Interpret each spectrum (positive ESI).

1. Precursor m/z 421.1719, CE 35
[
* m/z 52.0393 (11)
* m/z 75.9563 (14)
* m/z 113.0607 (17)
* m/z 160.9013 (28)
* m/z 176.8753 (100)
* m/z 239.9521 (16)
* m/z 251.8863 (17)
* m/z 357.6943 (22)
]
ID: No annotation. Elutes at 4.4 min.

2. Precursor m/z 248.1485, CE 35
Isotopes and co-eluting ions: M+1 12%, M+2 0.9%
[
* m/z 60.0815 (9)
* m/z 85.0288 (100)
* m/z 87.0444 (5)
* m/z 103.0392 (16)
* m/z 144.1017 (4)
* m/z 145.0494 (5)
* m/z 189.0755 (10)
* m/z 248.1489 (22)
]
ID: [M+H]+ of CAR 4:0;O, C11H21NO5; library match, given at the level the spectrum supports. Elutes at 5.1 min.
Peak formulas, by exact mass: 248.1489 precursor; 189.0755 C8H13O5+ (loss of C3H9N); 144.1017 C7H14NO2+; 103.0392 C4H7O3+; 85.0288 C4H5O2+; 60.0815 C3H10N+

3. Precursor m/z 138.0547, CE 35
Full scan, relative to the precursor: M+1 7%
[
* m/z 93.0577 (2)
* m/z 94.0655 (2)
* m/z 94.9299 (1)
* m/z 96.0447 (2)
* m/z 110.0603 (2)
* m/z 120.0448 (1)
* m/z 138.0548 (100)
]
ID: The ion is C7H8NO2+. Elutes at 5.4 min.
Peak formulas, by exact mass: 138.0548 precursor; 120.0448 C7H6NO+ (loss of H2O); 110.0603 C6H8NO+ (loss of CO); 96.0447 C5H6NO+ (loss of C2H2O); 94.0655 C6H8N+ (loss of CO2); 93.0577 C6H7N+•

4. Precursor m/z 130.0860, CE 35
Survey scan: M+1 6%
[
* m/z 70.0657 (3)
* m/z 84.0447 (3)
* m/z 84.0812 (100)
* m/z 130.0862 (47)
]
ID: C6H12NO2+; most likely C6H11NO2 as [M+H]+. No structure assigned. Class: Carboxylic acids and derivatives. Elutes at 5.7 min.
Ranked candidates for C6H11NO2 [M+H]+: Pipecolic acid, O=C(O)C1CCCCN1: 0.33; not listed: 0.67
Peak formulas, by exact mass: 130.0862 precursor; 84.0812 C5H10N+ (loss of CH2O2)

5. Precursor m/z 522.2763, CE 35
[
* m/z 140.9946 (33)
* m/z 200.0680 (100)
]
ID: Unknown. Elutes at 6.2 min.

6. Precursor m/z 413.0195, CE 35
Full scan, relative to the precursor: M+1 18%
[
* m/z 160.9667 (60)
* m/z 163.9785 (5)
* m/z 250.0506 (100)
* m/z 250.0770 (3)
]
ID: No confident match or formula. Elutes at 6.4 min.

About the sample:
Organism or sample type: Mus musculus
Mass spectrometer: Thermo Q Exactive Orbitrap
Run details: method: HILIC, polarity switching, 13C-glucose tracing; material: placenta; genotype: Akita (diabetic dam); chromatography: HILIC; SeQuant ZIC-HILIC (150 x 2.1mm,5um)
Dataset: Atlas of fetal metabolism during mid-to-late gestation and diabetic pregnancy. Dynamic Labelling experiment.
